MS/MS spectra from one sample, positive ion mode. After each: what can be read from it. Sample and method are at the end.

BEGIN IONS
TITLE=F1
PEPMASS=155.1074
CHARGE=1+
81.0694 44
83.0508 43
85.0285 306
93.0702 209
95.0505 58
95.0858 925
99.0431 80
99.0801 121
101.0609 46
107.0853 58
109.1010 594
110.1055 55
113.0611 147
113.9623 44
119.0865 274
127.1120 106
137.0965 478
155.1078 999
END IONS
The ion is C9H15O2+. Estimated probability 1.00. RT = 193 s.
Peak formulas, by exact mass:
- 155.1078: C9H15O2+ (precursor)
- 137.0965: C9H13O+ loss of H2O
- 127.1120: C8H15O+ loss of CO
- 119.0865: C9H11+ loss of 2 H2O
- 113.0611: C6H9O2+ loss of C3H6
- 109.1010: C8H13+ loss of CH2O2
- 107.0853: C8H11+ loss of CH4O2
- 101.0609: C5H9O2+ loss of C4H6
- 99.0801: C6H11O+ loss of C3H4O
- 95.0858: C7H11+ loss of C2H4O2
- 95.0505: C6H7O+ loss of C3H8O
- 93.0702: C7H9+ loss of C2H6O2
- 85.0285: C4H5O2+ loss of C5H10
- 81.0694: C6H9+ loss of C3H6O2

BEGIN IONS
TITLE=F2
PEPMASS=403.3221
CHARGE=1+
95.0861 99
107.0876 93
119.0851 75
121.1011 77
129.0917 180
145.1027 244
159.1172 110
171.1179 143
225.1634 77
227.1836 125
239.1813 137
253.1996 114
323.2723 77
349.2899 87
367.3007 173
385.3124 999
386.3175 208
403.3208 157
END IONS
The ion is C26H43O3+. Class: Steroids and steroid derivatives. Estimated probability 1.00. RT = 230 s.
Peak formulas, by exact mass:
- 403.3208: C26H43O3+ (precursor)
- 385.3124: C26H41O2+ loss of H2O
- 367.3007: C26H39O+ loss of 2 H2O
- 349.2899: C26H37+ loss of 3 H2O
- 171.1179: C13H15+
- 159.1172: C12H15+
- 145.1027: C11H13+
- 129.0917: C7H13O2+
- 121.1011: C9H13+
- 119.0851: C9H11+
- 95.0861: C7H11+

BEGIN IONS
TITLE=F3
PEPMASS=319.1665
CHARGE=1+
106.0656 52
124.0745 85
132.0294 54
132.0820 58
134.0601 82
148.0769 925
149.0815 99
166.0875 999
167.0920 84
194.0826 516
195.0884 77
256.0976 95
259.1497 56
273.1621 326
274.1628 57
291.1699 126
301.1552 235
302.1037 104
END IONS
C17H23N2O4+; most likely C17H22N2O4 as [M+H]+. No structure assigned. Estimated probability 0.94. RT = 184 s.
Peak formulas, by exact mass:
- 301.1552: C17H21N2O3+ loss of H2O
- 273.1621: C16H21N2O2+ loss of CH2O2
- 256.0976: C15H14NO3+ loss of C2H9NO
- 194.0826: C10H12NO3+ loss of C7H11NO
- 166.0875: C9H12NO2+ loss of C8H11NO2
- 148.0769: C9H10NO+ loss of C8H13NO3
- 134.0601: C8H8NO+ loss of C9H15NO3
- 132.0820: C9H10N+ loss of C8H13NO4
- 132.0294: C4H6NO4+ loss of C13H17N
- 106.0656: C7H8N+

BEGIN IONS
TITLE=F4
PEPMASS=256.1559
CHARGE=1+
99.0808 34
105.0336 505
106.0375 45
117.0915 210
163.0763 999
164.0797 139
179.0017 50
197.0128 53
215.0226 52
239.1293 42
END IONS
C13H22NO4+; most likely C13H18O4 as [M+NH4]+. No structure assigned. Class: Benzene and substituted derivatives. Estimated probability 1.00. RT = 215 s.
Peak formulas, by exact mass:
- 239.1293: C13H19O4+ loss of NH3
- 163.0763: C10H11O2+ loss of C3H11NO2
- 117.0915: C6H13O2+ loss of C7H9NO2
- 105.0336: C7H5O+ loss of C6H17NO3
Possible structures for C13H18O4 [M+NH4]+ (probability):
- 1-(2-hydroxypropoxy)propan-2-yl benzoate, CC(O)COCC(C)OC(=O)c1ccccc1 0.28
- 1-(1-hydroxypropan-2-yloxy)propan-2-yl benzoate, CC(CO)OCC(C)OC(=O)c1ccccc1 0.09
- 2-(2-hydroxypropoxy)propyl benzoate, CC(O)COC(C)COC(=O)c1ccccc1 0.07
- 2-(1-hydroxypropan-2-yloxy)propyl benzoate, CC(CO)OC(C)COC(=O)c1ccccc1 0.03
- other 0.53

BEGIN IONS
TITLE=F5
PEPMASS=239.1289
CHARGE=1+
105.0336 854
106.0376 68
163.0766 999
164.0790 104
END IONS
C13H19O4+; most likely C13H18O4 as [M+H]+. No structure assigned. Class: Benzene and substituted derivatives. Estimated probability 1.00. RT = 209 s.
Peak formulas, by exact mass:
- 163.0766: C10H11O2+ loss of C3H8O2
- 105.0336: C7H5O+ loss of C6H14O3
Possible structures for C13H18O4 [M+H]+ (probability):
- 1-(2-hydroxypropoxy)propan-2-yl benzoate, CC(O)COCC(C)OC(=O)c1ccccc1 0.30
- 3-(3-hydroxypropoxy)propyl benzoate, O=C(OCCCOCCCO)c1ccccc1 0.12
- 2-(2-hydroxypropoxy)propyl benzoate, CC(O)COC(C)COC(=O)c1ccccc1 0.06
- 1-(1-hydroxypropan-2-yloxy)propan-2-yl benzoate, CC(CO)OCC(C)OC(=O)c1ccccc1 0.06
- 2-(1-hydroxypropan-2-yloxy)propyl benzoate, CC(CO)OC(C)COC(=O)c1ccccc1 0.03
- other 0.43

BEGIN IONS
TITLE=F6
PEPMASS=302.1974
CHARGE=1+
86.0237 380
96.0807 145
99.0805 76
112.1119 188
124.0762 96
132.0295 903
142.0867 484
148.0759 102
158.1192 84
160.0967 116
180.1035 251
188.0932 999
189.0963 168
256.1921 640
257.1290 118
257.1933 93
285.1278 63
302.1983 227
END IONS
C15H28NO5+; most likely C15H27NO5 as [M+H]+. No structure assigned. Class: Carboxylic acids and derivatives. Estimated probability 0.98. RT = 185 s.
Peak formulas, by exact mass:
- 302.1983: C15H28NO5+ (precursor)
- 256.1921: C14H26NO3+ loss of CH2O2
- 188.0932: C8H14NO4+ loss of C7H14O
- 160.0967: C7H14NO3+ loss of C8H14O2
- 158.1192: C8H16NO2+ loss of C7H12O3
- 148.0759: C9H10NO+ loss of C6H18O4
- 142.0867: C7H12NO2+ loss of C8H16O3
- 132.0295: C4H6NO4+ loss of C11H22O
- 124.0762: C7H10NO+ loss of C8H18O4
- 112.1119: C7H14N+ loss of C8H14O5
- 99.0805: C6H11O+
- 96.0807: C6H10N+
- 86.0237: C3H4NO2+

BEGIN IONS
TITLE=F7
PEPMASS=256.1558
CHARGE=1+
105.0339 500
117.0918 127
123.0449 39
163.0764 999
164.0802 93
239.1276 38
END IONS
C13H22NO4+; most likely C13H18O4 as [M+NH4]+. No structure assigned. Class: Benzene and substituted derivatives. Estimated probability 0.97. RT = 216 s.
Peak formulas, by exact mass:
- 163.0764: C10H11O2+ loss of C3H11NO2
- 117.0918: C6H13O2+ loss of C7H9NO2
- 105.0339: C7H5O+ loss of C6H17NO3
Possible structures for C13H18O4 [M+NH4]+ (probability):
- 1-(2-hydroxypropoxy)propan-2-yl benzoate, CC(O)COCC(C)OC(=O)c1ccccc1 0.28
- 1-(1-hydroxypropan-2-yloxy)propan-2-yl benzoate, CC(CO)OCC(C)OC(=O)c1ccccc1 0.09
- 2-(2-hydroxypropoxy)propyl benzoate, CC(O)COC(C)COC(=O)c1ccccc1 0.07
- 2-(1-hydroxypropan-2-yloxy)propyl benzoate, CC(CO)OC(C)COC(=O)c1ccccc1 0.03
- other 0.53

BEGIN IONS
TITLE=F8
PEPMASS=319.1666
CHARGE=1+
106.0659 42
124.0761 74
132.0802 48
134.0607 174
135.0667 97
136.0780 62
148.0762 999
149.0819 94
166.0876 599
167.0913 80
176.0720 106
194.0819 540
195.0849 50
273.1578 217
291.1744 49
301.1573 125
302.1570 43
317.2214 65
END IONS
C17H23N2O4+; most likely C17H22N2O4 as [M+H]+. No structure assigned. Estimated probability 0.86. RT = 186 s.
Peak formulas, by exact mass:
- 301.1573: C17H21N2O3+ loss of H2O
- 194.0819: C10H12NO3+ loss of C7H11NO
- 176.0720: C10H10NO2+ loss of C7H13NO2
- 166.0876: C9H12NO2+ loss of C8H11NO2
- 148.0762: C9H10NO+ loss of C8H13NO3
- 135.0667: C5H11O4+ loss of C12H12N2
- 134.0607: C8H8NO+ loss of C9H15NO3
- 124.0761: C7H10NO+ loss of C10H13NO3
- 106.0659: C7H8N+

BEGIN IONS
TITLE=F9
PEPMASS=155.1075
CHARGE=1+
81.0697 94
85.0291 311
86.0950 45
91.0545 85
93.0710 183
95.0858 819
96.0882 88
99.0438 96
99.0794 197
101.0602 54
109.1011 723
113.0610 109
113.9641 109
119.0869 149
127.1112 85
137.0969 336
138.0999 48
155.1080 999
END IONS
The ion is C9H15O2+. Estimated probability 1.00. RT = 194 s.
Peak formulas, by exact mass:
- 155.1080: C9H15O2+ (precursor)
- 137.0969: C9H13O+ loss of H2O
- 119.0869: C9H11+ loss of 2 H2O
- 113.0610: C6H9O2+ loss of C3H6
- 109.1011: C8H13+ loss of CH2O2
- 101.0602: C5H9O2+ loss of C4H6
- 99.0438: C5H7O2+ loss of C4H8
- 95.0858: C7H11+ loss of C2H4O2
- 93.0710: C7H9+ loss of C2H6O2
- 91.0545: C7H7+ loss of C2H8O2
- 85.0291: C4H5O2+ loss of C5H10
- 81.0697: C6H9+ loss of C3H6O2

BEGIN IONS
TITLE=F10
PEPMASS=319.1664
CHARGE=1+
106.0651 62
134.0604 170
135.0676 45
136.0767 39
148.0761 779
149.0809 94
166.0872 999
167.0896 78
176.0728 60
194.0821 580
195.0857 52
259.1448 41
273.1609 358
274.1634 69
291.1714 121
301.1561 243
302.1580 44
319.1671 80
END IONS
C17H23N2O4+; most likely C17H22N2O4 as [M+H]+. No structure assigned. Estimated probability 0.96. RT = 183 s.
Peak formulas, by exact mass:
- 319.1671: C17H23N2O4+ (precursor)
- 301.1561: C17H21N2O3+ loss of H2O
- 291.1714: C16H23N2O3+ loss of CO
- 273.1609: C16H21N2O2+ loss of CH2O2
- 259.1448: C15H19N2O2+ loss of C2H4O2
- 194.0821: C10H12NO3+ loss of C7H11NO
- 166.0872: C9H12NO2+ loss of C8H11NO2
- 148.0761: C9H10NO+ loss of C8H13NO3
- 134.0604: C8H8NO+ loss of C9H15NO3
- 106.0651: C7H8N+

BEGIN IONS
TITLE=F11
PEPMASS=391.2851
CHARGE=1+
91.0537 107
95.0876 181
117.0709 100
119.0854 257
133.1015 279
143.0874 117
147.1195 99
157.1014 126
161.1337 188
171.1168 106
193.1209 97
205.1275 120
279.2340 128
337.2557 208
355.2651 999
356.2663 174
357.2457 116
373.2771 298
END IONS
The ion is C24H39O4+. Class: Steroids and steroid derivatives. Estimated probability 1.00. RT = 217 s.
Peak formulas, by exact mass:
- 373.2771: C24H37O3+ loss of H2O
- 357.2457: C23H33O3+ loss of CH6O
- 355.2651: C24H35O2+ loss of 2 H2O
- 337.2557: C24H33O+ loss of 3 H2O
- 279.2340: C18H31O2+ loss of C6H8O2
- 171.1168: C13H15+
- 161.1337: C12H17+
- 157.1014: C12H13+
- 133.1015: C10H13+
- 119.0854: C9H11+
- 117.0709: C9H9+
- 91.0537: C7H7+

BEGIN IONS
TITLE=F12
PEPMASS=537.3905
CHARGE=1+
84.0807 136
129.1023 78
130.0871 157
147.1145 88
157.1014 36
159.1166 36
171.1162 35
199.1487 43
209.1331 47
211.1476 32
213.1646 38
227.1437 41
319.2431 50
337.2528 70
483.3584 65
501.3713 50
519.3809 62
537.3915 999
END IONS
Putatively Lys-CA (C30H52N2O6, [M+H]+): CC(CCC(=O)NC(CCCCN)C(=O)O)C1CCC2C3C(O)CC4CC(O)CCC4(C)C3CC(O)C12C. RT = 190 s.
Peak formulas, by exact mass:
- 537.3915: C30H53N2O6+ (precursor)
- 519.3809: C30H51N2O5+ loss of H2O
- 501.3713: C30H49N2O4+ loss of 2 H2O
- 483.3584: C30H47N2O3+ loss of 3 H2O
- 227.1437: C16H19O+
- 213.1646: C16H21+
- 209.1331: C16H17+
- 199.1487: C15H19+
- 159.1166: C12H15+
- 157.1014: C12H13+
- 130.0871: C6H12NO2+ (piece *C(CCCCN)C(=O)O)
- 129.1023: C6H13N2O+
- 84.0807: C5H10N+

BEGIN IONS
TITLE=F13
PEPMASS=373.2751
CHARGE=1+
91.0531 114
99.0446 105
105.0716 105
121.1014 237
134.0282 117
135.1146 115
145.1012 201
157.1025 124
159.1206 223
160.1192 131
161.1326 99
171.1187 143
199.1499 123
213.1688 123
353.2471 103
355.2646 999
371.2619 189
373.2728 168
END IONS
The ion is C24H37O3+. Class: Steroids and steroid derivatives. Estimated probability 1.00. RT = 209 s.
Peak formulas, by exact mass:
- 373.2728: C24H37O3+ (precursor)
- 355.2646: C24H35O2+ loss of H2O
- 199.1499: C15H19+ loss of C9H18O3
- 161.1326: C12H17+
- 157.1025: C12H13+
- 145.1012: C11H13+
- 121.1014: C9H13+
- 99.0446: C5H7O2+

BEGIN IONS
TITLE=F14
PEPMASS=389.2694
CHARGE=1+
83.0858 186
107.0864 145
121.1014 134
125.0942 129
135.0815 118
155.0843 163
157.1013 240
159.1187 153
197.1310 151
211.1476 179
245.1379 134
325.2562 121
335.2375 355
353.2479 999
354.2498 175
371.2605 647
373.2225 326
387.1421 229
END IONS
The ion is C24H37O4+. Class: Steroids and steroid derivatives. Estimated probability 1.00. RT = 201 s.
Peak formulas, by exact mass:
- 371.2605: C24H35O3+ loss of H2O
- 353.2479: C24H33O2+ loss of 2 H2O
- 335.2375: C24H31O+ loss of 3 H2O
- 157.1013: C12H13+
- 135.0815: C9H11O+
- 121.1014: C9H13+
- 107.0864: C8H11+
- 83.0858: C6H11+
Possible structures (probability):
- 7-Ketodeoxycholic acid, CC(CCC(=O)O)C1CCC2C3C(=O)CC4CC(O)CCC4(C)C3CC(O)C12C as [M+H-H2O]+ 0.26
- 3,12-Diketocholanic acid, CC(CCC(=O)O)C1CCC2C3CCC4CC(=O)CCC4(C)C3CC(=O)C12C as [M+H]+ 0.12
- 9(11),(5beta)-Cholenic acid-3alpha-ol-12-one, CC(CCC(=O)O)C1CCC2C3CCC4CC(O)CCC4(C)C3=CC(=O)C12C as [M+H]+ 0.05
- CC(CCC(=O)O)C1CCC2C3C(O)C(O)C4CC(O)CCC4(C)C3CC(O)C12C as [M+H-2H2O]+ 0.03
- other 0.54

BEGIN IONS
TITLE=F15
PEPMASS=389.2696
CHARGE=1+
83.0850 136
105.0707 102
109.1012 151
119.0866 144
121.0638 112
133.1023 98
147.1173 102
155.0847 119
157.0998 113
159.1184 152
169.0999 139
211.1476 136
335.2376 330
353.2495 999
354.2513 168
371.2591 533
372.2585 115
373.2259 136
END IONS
The ion is C24H37O4+. Class: Steroids and steroid derivatives. Estimated probability 1.00. RT = 200 s.
Peak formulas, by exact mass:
- 371.2591: C24H35O3+ loss of H2O
- 353.2495: C24H33O2+ loss of 2 H2O
- 335.2376: C24H31O+ loss of 3 H2O
- 159.1184: C12H15+
- 147.1173: C11H15+
- 133.1023: C10H13+
- 119.0866: C9H11+
- 109.1012: C8H13+
- 105.0707: C8H9+
- 83.0850: C6H11+
Possible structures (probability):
- 3,12-Diketocholanic acid, CC(CCC(=O)O)C1CCC2C3CCC4CC(=O)CCC4(C)C3CC(=O)C12C as [M+H]+ 0.25
- 7-Ketodeoxycholic acid, CC(CCC(=O)O)C1CCC2C3C(=O)CC4CC(O)CCC4(C)C3CC(O)C12C as [M+H-H2O]+ 0.05
- CC(CCC(=O)O)C1CCC2C3C(O)C(O)C4CC(O)CCC4(C)C3CC(O)C12C as [M+H-2H2O]+ 0.04
- other 0.66

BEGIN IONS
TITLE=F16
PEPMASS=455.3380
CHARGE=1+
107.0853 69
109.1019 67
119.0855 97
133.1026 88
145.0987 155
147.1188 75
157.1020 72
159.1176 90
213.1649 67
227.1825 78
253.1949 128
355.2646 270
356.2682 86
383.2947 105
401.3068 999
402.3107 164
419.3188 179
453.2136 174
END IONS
Level 3: related to the [M+H]+ ion of Latimerol, CC(CCCC(CO)CO)C1CCC2C3C(O)CC4CC(O)CCC4(C)C3CC(O)C12C, with +O -CH2 (+1.9793 Da). Ion C26H47O6+, neutral C26H46O6. Treat the relationship as a lead only. RT = 209 s.
Peak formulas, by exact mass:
- 419.3188: C26H43O4+ loss of 2 H2O
- 401.3068: C26H41O3+ loss of 3 H2O
- 383.2947: C26H39O2+ loss of H8O4
- 213.1649: C16H21+
- 159.1176: C12H15+
- 157.1020: C12H13+
- 133.1026: C10H13+
- 119.0855: C9H11+
- 109.1019: C8H13+
- 107.0853: C8H11+

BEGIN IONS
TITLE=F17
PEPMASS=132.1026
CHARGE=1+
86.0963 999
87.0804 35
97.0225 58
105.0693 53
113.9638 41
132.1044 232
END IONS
C6H14NO2+; most likely C6H13NO2 as [M+H]+. No structure assigned. Class: Carboxylic acids and derivatives. Estimated probability 0.98. RT = 198 s.
Peak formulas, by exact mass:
- 86.0963: C5H12N+ loss of CH2O2
Possible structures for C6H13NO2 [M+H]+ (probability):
- Isoleucine, CCC(C)C(N)C(=O)O 0.27
- Leucine, CC(C)CC(N)C(=O)O 0.05
- other 0.68

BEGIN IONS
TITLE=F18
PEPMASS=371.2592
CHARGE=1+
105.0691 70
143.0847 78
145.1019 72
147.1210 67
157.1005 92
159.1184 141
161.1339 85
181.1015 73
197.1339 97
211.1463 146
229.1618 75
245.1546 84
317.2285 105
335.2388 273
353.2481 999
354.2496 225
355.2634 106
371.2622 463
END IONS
The ion is C24H35O3+. Estimated probability 1.00. RT = 200 s.
Peak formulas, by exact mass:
- 371.2622: C24H35O3+ (precursor)
- 353.2481: C24H33O2+ loss of H2O
- 335.2388: C24H31O+ loss of 2 H2O
- 317.2285: C24H29+ loss of 3 H2O
- 245.1546: C16H21O2+ loss of C8H14O
- 197.1339: C15H17+ loss of C9H18O3
- 181.1015: C14H13+ loss of C10H22O3
- 161.1339: C12H17+
- 159.1184: C12H15+
- 145.1019: C11H13+

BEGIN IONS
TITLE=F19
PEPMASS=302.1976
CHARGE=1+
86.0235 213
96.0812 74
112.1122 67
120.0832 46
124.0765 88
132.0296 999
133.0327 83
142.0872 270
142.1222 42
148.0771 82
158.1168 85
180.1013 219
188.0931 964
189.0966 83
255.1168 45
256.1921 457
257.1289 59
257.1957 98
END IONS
C15H28NO5+; most likely C15H27NO5 as [M+H]+. No structure assigned. Class: Carboxylic acids and derivatives. Estimated probability 0.97. RT = 186 s.
Peak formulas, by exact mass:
- 256.1921: C14H26NO3+ loss of CH2O2
- 188.0931: C8H14NO4+ loss of C7H14O
- 148.0771: C9H10NO+ loss of C6H18O4
- 142.0872: C7H12NO2+ loss of C8H16O3
- 132.0296: C4H6NO4+ loss of C11H22O
- 124.0765: C7H10NO+ loss of C8H18O4
- 112.1122: C7H14N+ loss of C8H14O5
- 96.0812: C6H10N+
- 86.0235: C3H4NO2+

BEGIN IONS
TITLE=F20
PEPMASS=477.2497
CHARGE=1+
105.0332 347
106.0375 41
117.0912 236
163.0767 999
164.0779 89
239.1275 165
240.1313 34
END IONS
The ion is C26H37O8+. Class: Benzene and substituted derivatives. Estimated probability 0.99. RT = 215 s.
Peak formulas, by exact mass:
- 239.1275: C13H19O4+
- 163.0767: C10H11O2+
- 117.0912: C6H13O2+
- 105.0332: C7H5O+
Possible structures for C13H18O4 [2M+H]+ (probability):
- 1-(2-hydroxypropoxy)propan-2-yl benzoate, CC(O)COCC(C)OC(=O)c1ccccc1 0.30
- 3-(3-hydroxypropoxy)propyl benzoate, O=C(OCCCOCCCO)c1ccccc1 0.12
- 1-(1-hydroxypropan-2-yloxy)propan-2-yl benzoate, CC(CO)OCC(C)OC(=O)c1ccccc1 0.08
- 2-(2-hydroxypropoxy)propyl benzoate, CC(O)COC(C)COC(=O)c1ccccc1 0.07
- other 0.43

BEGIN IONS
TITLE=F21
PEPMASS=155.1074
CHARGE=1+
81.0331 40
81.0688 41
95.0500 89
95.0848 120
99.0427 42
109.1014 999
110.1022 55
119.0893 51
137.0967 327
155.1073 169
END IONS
C9H15O2+; most likely C9H14O2 as [M+H]+. No structure assigned. Estimated probability 0.98. RT = 226 s.
Peak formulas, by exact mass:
- 155.1073: C9H15O2+ (precursor)
- 137.0967: C9H13O+ loss of H2O
- 109.1014: C8H13+ loss of CH2O2
- 95.0500: C6H7O+ loss of C3H8O
- 81.0331: C5H5O+ loss of C4H10O
Possible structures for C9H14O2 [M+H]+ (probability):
- 2-nonen-4-olide, CCCCCC1C=CC(=O)O1 0.43
- 2-butan-2-yl-2,3-dihydropyran-6-one, CCC(C)C1CC=CC(=O)O1 0.05
- 2-butyl-3-methyl-2H-furan-5-one, CCCCC1OC(=O)C=C1C 0.03
- other 0.49

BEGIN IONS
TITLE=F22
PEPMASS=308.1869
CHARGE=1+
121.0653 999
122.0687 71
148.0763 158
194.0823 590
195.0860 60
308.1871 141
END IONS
C17H26NO4+; most likely C17H25NO4 as [M+H]+. No structure assigned. Class: Carboxylic acids and derivatives. Estimated probability 0.99. RT = 178 s.
Peak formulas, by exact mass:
- 308.1871: C17H26NO4+ (precursor)
- 194.0823: C10H12NO3+ loss of C7H14O
- 148.0763: C9H10NO+ loss of C8H16O3
- 121.0653: C8H9O+ loss of C9H17NO3
Possible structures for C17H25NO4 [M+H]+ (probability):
- CCCCCC(=O)CC(NCCc1ccc(O)cc1)C(=O)O (in silico) 0.17
- other 0.83

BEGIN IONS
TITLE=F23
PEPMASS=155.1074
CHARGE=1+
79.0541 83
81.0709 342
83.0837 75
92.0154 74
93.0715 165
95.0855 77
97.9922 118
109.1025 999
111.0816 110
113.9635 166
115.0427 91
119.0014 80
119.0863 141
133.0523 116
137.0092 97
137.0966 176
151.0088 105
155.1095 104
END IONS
The ion is C9H15O2+. Estimated probability 1.00. RT = 189 s.
Peak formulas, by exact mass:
- 137.0966: C9H13O+ loss of H2O
- 119.0863: C9H11+ loss of 2 H2O
- 111.0816: C7H11O+ loss of C2H4O
- 109.1025: C8H13+ loss of CH2O2
- 95.0855: C7H11+ loss of C2H4O2
- 81.0709: C6H9+ loss of C3H6O2
- 79.0541: C6H7+ loss of C3H8O2

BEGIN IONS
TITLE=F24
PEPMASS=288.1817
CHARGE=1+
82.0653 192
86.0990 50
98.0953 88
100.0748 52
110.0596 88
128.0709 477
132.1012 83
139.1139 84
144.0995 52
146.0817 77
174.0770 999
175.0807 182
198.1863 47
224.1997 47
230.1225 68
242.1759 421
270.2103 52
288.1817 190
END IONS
C14H26NO5+; most likely C14H25NO5 as [M+H]+. No structure assigned. Class: Carboxylic acids and derivatives. Estimated probability 0.94. RT = 180 s.
Peak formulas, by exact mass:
- 288.1817: C14H26NO5+ (precursor)
- 242.1759: C13H24NO3+ loss of CH2O2
- 198.1863: C12H24NO+ loss of C2H2O4
- 174.0770: C7H12NO4+ loss of C7H14O
- 146.0817: C6H12NO3+ loss of C8H14O2
- 128.0709: C6H10NO2+ loss of C8H16O3
- 110.0596: C6H8NO+ loss of C8H18O4
- 82.0653: C5H8N+

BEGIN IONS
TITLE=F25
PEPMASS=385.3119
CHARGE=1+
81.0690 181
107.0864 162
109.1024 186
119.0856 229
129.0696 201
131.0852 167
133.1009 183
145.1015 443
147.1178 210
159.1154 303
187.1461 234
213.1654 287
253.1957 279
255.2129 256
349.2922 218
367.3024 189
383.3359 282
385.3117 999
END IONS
The ion is C26H41O2+. Class: Steroids and steroid derivatives. Estimated probability 1.00. RT = 230 s.
Peak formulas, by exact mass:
- 385.3117: C26H41O2+ (precursor)
- 367.3024: C26H39O+ loss of H2O
- 349.2922: C26H37+ loss of 2 H2O
- 255.2129: C19H27+ loss of C7H14O2
- 253.1957: C19H25+ loss of C7H16O2
- 213.1654: C16H21+ loss of C10H20O2
- 147.1178: C11H15+
- 145.1015: C11H13+
- 133.1009: C10H13+
- 131.0852: C10H11+
- 129.0696: C10H9+
- 119.0856: C9H11+
- 109.1024: C8H13+
- 107.0864: C8H11+

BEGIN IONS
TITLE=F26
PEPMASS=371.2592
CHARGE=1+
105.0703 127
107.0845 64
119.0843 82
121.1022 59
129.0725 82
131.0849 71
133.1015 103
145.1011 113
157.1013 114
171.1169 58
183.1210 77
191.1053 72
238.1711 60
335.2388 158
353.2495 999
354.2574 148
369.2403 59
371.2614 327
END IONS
The ion is C24H35O3+. Estimated probability 1.00. RT = 193 s.
Peak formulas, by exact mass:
- 371.2614: C24H35O3+ (precursor)
- 354.2574: C24H34O2+•
- 353.2495: C24H33O2+ loss of H2O
- 335.2388: C24H31O+ loss of 2 H2O
- 171.1169: C13H15+
- 157.1013: C12H13+
- 145.1011: C11H13+
- 133.1015: C10H13+
- 121.1022: C9H13+
- 105.0703: C8H9+

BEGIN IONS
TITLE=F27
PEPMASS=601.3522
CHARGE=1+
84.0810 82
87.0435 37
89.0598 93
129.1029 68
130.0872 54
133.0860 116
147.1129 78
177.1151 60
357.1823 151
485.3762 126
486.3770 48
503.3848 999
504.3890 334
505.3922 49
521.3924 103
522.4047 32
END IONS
C30H53N2O8S+; most likely C30H52N2O8S as [M+H]+. No structure assigned. Class: Steroids and steroid derivatives. Estimated probability 0.95. RT = 195 s.
Peak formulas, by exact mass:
- 503.3848: C30H51N2O4+ loss of H2O4S
- 147.1129: C6H15N2O2+
- 130.0872: C6H12NO2+
- 129.1029: C6H13N2O+
- 84.0810: C5H10N+

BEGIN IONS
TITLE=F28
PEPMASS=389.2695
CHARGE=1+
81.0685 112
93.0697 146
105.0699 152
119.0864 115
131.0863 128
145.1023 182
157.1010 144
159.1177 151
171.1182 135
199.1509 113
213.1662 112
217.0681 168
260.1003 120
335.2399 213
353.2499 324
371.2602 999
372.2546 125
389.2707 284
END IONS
The ion is C24H37O4+. Class: Steroids and steroid derivatives. Estimated probability 0.99. RT = 203 s.
Peak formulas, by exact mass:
- 389.2707: C24H37O4+ (precursor)
- 371.2602: C24H35O3+ loss of H2O
- 353.2499: C24H33O2+ loss of 2 H2O
- 335.2399: C24H31O+ loss of 3 H2O
- 171.1182: C13H15+
- 159.1177: C12H15+
- 157.1010: C12H13+
- 145.1023: C11H13+
- 131.0863: C10H11+
- 119.0864: C9H11+
- 105.0699: C8H9+
- 93.0697: C7H9+

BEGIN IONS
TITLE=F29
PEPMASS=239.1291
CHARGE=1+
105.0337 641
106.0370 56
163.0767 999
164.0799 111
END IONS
C13H19O4+; most likely C13H18O4 as [M+H]+. No structure assigned. Class: Benzene and substituted derivatives. Estimated probability 1.00. RT = 211 s.
Peak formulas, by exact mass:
- 163.0767: C10H11O2+ loss of C3H8O2
- 105.0337: C7H5O+ loss of C6H14O3
Possible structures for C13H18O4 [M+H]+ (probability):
- 1-(2-hydroxypropoxy)propan-2-yl benzoate, CC(O)COCC(C)OC(=O)c1ccccc1 0.30
- 3-(3-hydroxypropoxy)propyl benzoate, O=C(OCCCOCCCO)c1ccccc1 0.12
- 2-(2-hydroxypropoxy)propyl benzoate, CC(O)COC(C)COC(=O)c1ccccc1 0.06
- 1-(1-hydroxypropan-2-yloxy)propan-2-yl benzoate, CC(CO)OCC(C)OC(=O)c1ccccc1 0.06
- 2-(1-hydroxypropan-2-yloxy)propyl benzoate, CC(CO)OC(C)COC(=O)c1ccccc1 0.03
- other 0.43

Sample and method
Organism or sample type: Homo sapiens
MS platform: maXis
Extract: ethanol extraction
Clinical group: rotavirus vaccine non-responder
Recent antibiotic use: <1 week
Material: stool
Title: CMI - UVA Fecal Metabolomics 10.11.2018
Keywords: CMI, GNPS, Fecal, Metabolomics
